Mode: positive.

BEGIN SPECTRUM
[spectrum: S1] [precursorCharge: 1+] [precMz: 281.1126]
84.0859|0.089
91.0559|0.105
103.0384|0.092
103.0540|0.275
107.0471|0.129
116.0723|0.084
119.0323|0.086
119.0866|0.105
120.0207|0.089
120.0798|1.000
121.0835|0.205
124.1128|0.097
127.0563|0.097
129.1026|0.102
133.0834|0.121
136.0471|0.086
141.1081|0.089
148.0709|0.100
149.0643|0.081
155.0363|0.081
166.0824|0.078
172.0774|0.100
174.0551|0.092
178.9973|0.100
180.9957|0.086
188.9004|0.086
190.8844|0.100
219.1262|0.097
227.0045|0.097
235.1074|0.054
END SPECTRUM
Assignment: Likely formula C13H16N2O5 ([M+H]+, ion C13H17N2O5+). Observed at 91 s.
Ranked candidates for C13H16N2O5 [M+H]+: 0.14 H-phe-asp-oh, NC(Cc1ccccc1)C(=O)NC(CC(=O)O)C(=O)O; 0.11 Asp-Phe, NC(CC(=O)O)C(=O)NC(Cc1ccccc1)C(=O)O; 0.05 beta-aspartyl-phenylalanine, NC(CC(=O)NC(Cc1ccccc1)C(=O)O)C(=O)O; 0.70 not listed
Peak assignments: 235.1074 = C12H15N2O3+ (loss of CH2O2); 174.0551 = C10H8NO2+; 129.1026 = C6H13N2O+; 120.0798 = C8H10N+; 103.0540 = C8H7+; 103.0384 = C4H7O3+

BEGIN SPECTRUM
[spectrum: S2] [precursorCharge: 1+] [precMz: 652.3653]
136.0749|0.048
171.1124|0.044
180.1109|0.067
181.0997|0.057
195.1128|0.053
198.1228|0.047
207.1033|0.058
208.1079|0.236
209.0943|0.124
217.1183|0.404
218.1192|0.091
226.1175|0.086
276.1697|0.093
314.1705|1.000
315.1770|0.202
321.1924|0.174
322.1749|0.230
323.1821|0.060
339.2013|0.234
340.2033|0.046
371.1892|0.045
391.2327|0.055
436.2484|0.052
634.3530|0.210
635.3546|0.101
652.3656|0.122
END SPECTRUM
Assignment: Likely formula C30H49N7O9 ([M+H]+, ion C30H50N7O9+). Class: Polypeptides. Observed at 105 s.
Ranked candidates for C30H49N7O9 [M+H]+: 0.16 CC(C)CC(NC(=O)C1CCCN1C(=O)C(N)CCC(N)=O)C(=O)N1CCCC1C(=O)N1CCCC1C(=O)NC(C(=O)O)C(C)O (in silico); 0.84 not listed
Peak assignments: 652.3656 = C30H50N7O9+ (precursor); 634.3530 = C30H48N7O8+ (loss of H2O); 321.1924 = C16H25N4O3+; 276.1697 = C15H22N3O2+; 226.1175 = C10H16N3O3+; 209.0943 = C13H11N3+•; 208.1079 = C10H14N3O2+; 198.1228 = C9H16N3O2+; 195.1128 = C10H15N2O2+; 181.0997 = C14H13+; 171.1124 = C8H15N2O2+; 136.0749 = C8H10NO+

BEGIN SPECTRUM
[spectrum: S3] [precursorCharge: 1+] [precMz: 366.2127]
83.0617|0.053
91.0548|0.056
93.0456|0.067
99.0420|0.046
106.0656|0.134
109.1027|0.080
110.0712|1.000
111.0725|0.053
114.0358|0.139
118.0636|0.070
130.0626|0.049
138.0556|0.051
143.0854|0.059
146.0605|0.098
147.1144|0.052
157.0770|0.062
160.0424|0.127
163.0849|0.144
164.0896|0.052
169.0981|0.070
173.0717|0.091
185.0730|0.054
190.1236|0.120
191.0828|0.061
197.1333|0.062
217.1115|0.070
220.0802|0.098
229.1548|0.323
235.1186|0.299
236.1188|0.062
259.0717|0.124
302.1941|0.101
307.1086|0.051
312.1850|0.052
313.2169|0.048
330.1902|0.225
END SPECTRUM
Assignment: Likely formula C17H27N5O4 ([M+H]+, ion C17H28N5O4+). Observed at 107 s.
Ranked candidates for C17H27N5O4 [M+H]+: 0.26 CC(C)CC(NC(=O)C1CCCN1C(=O)C(N)Cc1cnc[nH]1)C(=O)O; 0.16 CCC(C)C(NC(=O)C1CCCN1C(=O)C(N)Cc1cnc[nH]1)C(=O)O; 0.58 not listed
Peak assignments: 330.1902 = C17H24N5O2+ (loss of 2 H2O); 236.1188 = C15H14N3+; 235.1186 = C11H15N4O2+; 229.1548 = C11H21N2O3+; 163.0849 = C7H9N5+•; 146.0605 = C9H8NO+; 143.0854 = C11H11+; 138.0556 = C7H8NO2+; 110.0712 = C5H8N3+; 106.0656 = C7H8N+; 91.0548 = C7H7+

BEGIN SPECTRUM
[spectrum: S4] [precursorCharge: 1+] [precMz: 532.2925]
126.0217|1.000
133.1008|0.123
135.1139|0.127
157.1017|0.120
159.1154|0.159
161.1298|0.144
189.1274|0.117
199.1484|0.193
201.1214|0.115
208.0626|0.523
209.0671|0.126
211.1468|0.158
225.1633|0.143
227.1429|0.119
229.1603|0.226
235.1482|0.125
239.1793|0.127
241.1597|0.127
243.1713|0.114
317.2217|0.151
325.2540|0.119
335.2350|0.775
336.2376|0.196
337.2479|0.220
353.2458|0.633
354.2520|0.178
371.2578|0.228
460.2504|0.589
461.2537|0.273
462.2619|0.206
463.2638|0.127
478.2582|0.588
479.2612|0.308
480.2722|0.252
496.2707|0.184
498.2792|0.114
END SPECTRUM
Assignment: Likely formula C26H45NO8S ([M+H]+, ion C26H46NO8S+). Observed at 129 s.
Ranked candidates for C26H45NO8S [M+H]+: 0.05 CC(CCC(=O)NCCS(=O)(=O)O)C1CCC2C3C(O)CC4C(O)C(O)CCC4(C)C3CC(O)C12C; 0.04 CC(CCC(=O)NCCS(=O)(=O)O)C1CCC2C3C(O)C(O)C4CC(O)CCC4(C)C3CC(O)C12C (in silico); 0.04 CC(CCC(=O)NCCS(=O)(=O)O)C1CCC2(O)C3C(O)CC4CC(O)CC(O)C4(C)C3CCC12C; 0.87 not listed
Peak assignments: 496.2707 = C26H42NO6S+ (loss of 2 H2O); 460.2504 = C26H38NO4S+ (loss of H8O4); 371.2578 = C24H35O3+; 353.2458 = C24H33O2+; 335.2350 = C24H31O+; 325.2540 = C20H37OS+; 239.1793 = C18H23+; 235.1482 = C18H19+; 229.1603 = C13H25OS+; 227.1429 = C16H19O+; 225.1633 = C17H21+; 211.1468 = C16H19+; 208.0626 = C7H14NO4S+; 199.1484 = C15H19+; 189.1274 = C13H17O+; 157.1017 = C12H13+; 133.1008 = C10H13+; 126.0217 = C2H8NO3S+

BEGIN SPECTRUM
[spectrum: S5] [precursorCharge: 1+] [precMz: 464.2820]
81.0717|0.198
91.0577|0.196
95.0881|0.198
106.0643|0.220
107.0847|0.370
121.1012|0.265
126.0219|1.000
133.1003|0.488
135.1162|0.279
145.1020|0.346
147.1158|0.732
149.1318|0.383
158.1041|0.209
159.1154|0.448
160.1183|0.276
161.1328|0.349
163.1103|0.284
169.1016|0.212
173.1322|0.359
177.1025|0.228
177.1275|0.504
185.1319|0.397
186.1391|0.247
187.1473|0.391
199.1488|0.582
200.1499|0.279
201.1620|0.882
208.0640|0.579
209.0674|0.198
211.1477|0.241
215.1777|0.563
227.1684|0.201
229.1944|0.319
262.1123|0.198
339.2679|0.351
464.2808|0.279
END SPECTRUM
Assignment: Ion formula C26H42NO4S+; adduct and structure open. Class: Steroids and steroid derivatives. Observed at 131 s.
Peak assignments: 464.2808 = C26H42NO4S+ (precursor); 339.2679 = C24H35O+; 229.1944 = C17H25+; 215.1777 = C16H23+; 211.1477 = C16H19+; 208.0640 = C7H14NO4S+; 199.1488 = C15H19+; 187.1473 = C14H19+; 186.1391 = C14H18+•; 185.1319 = C14H17+; 177.1275 = C12H17O+; 173.1322 = C13H17+; 169.1016 = C13H13+; 161.1328 = C12H17+; 149.1318 = C11H17+; 147.1158 = C11H15+; 135.1162 = C10H15+; 133.1003 = C10H13+; 126.0219 = C2H8NO3S+; 121.1012 = C9H13+; 107.0847 = C8H11+; 106.0643 = C7H8N+; 91.0577 = C4H11S+

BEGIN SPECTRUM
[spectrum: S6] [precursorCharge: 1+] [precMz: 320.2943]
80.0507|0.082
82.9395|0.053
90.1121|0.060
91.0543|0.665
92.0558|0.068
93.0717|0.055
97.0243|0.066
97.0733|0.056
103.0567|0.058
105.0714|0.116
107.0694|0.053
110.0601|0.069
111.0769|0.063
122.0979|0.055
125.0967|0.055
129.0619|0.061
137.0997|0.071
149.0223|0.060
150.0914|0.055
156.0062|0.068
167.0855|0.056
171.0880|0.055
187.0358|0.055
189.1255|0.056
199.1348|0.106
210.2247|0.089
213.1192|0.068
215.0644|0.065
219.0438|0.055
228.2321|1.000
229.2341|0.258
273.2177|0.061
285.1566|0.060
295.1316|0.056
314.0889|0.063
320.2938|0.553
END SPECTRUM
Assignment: Ion formula C21H38NO+; adduct and structure open. Observed at 150 s.
Ranked candidates for C21H38NO [M]+: 0.30 benzyl-(2-hydroxydodecyl)-dimethylazanium, CCCCCCCCCCC(O)C[N+](C)(C)Cc1ccccc1; 0.70 not listed
Peak assignments: 320.2938 = C21H38NO+ (precursor); 228.2321 = C14H30NO+ (loss of C7H8); 150.0914 = C9H12NO+; 125.0967 = C8H13O+; 110.0601 = C6H8NO+; 91.0543 = C7H7+

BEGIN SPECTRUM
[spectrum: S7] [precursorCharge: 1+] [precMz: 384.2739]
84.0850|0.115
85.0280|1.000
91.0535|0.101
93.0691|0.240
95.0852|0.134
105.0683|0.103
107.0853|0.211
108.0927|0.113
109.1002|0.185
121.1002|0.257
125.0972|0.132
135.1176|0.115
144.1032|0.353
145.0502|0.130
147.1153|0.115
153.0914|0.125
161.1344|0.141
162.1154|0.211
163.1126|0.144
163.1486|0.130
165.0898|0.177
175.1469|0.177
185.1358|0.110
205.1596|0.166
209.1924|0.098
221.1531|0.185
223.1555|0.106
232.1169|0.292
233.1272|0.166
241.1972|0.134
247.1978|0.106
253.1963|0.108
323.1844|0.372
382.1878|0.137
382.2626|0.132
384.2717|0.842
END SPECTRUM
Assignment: Ion formula C21H38NO5+; adduct and structure open. Observed at 157 s.
Peak assignments: 384.2717 = C21H38NO5+ (precursor); 232.1169 = C10H18NO5+; 223.1555 = C13H21NO2+•; 221.1531 = C14H21O2+; 175.1469 = C13H19+; 165.0898 = C10H13O2+; 163.1486 = C12H19+; 153.0914 = C9H13O2+; 121.1002 = C9H13+; 109.1002 = C8H13+; 107.0853 = C8H11+; 95.0852 = C7H11+; 93.0691 = C7H9+; 91.0535 = C7H7+; 85.0280 = C4H5O2+

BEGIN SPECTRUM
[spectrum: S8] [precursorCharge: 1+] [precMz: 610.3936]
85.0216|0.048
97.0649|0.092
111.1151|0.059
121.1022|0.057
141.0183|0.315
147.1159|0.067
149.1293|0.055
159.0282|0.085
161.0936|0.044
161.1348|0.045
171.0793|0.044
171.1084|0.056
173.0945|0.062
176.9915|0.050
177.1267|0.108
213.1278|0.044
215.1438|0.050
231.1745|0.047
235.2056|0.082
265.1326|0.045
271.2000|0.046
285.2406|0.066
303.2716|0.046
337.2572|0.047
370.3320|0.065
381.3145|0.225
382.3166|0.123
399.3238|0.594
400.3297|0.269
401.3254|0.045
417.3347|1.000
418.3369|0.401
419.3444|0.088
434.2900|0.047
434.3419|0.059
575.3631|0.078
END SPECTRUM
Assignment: Likely formula C33H52O9 ([M+NH4]+, ion C33H56NO9+). Observed at 173 s.
Peak assignments: 434.3419 = C30H44NO+; 434.2900 = C25H40NO5+; 417.3347 = C27H45O3+; 399.3238 = C27H43O2+; 381.3145 = C27H41O+; 370.3320 = C22H44NO3+; 337.2572 = C17H37O6+; 285.2406 = C17H33O3+; 235.2056 = C16H27O+; 231.1745 = C16H23O+; 215.1438 = C15H19O+; 213.1278 = C15H17O+; 177.1267 = C12H17O+; 171.0793 = C12H11O+; 159.0282 = C6H7O5+; 147.1159 = C11H15+; 141.0183 = C6H5O4+; 97.0649 = C6H9O+

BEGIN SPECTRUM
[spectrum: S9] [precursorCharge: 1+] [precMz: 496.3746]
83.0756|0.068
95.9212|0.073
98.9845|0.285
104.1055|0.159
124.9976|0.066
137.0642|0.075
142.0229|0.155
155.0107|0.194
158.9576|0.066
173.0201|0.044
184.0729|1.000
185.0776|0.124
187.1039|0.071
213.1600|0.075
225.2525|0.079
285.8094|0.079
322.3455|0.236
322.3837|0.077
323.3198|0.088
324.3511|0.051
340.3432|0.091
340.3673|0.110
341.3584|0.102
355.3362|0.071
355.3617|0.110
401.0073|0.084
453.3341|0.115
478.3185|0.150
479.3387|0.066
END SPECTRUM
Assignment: Ion formula C25H55NO6P+; adduct and structure open. Observed at 317 s.
Peak assignments: 453.3341 = C23H50O6P+ (loss of C2H5N); 322.3455 = C22H44N+; 184.0729 = C5H15NO4P+; 173.0201 = C3H10O6P+; 155.0107 = C3H8O5P+; 98.9845 = H4O4P+

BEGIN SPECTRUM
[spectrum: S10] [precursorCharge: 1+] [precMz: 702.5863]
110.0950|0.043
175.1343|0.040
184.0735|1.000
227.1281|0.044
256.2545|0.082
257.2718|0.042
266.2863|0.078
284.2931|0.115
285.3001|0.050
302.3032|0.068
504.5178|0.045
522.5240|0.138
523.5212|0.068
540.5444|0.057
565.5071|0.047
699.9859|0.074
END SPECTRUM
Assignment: Level 4: C40H79NO8 | [M+H]+. Observed at 476 s.
Peak assignments: 523.5212 = C38H67+; 522.5240 = C34H68NO2+; 302.3032 = C18H40NO2+; 284.2931 = C18H38NO+; 227.1281 = C12H19O4+; 184.0735 = C9H12O4+•

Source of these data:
Organism: Mus musculus
MS platform: impact
This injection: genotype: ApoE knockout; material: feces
Data set: ApoE-Knockout Mice Hypoxia Antibiotics
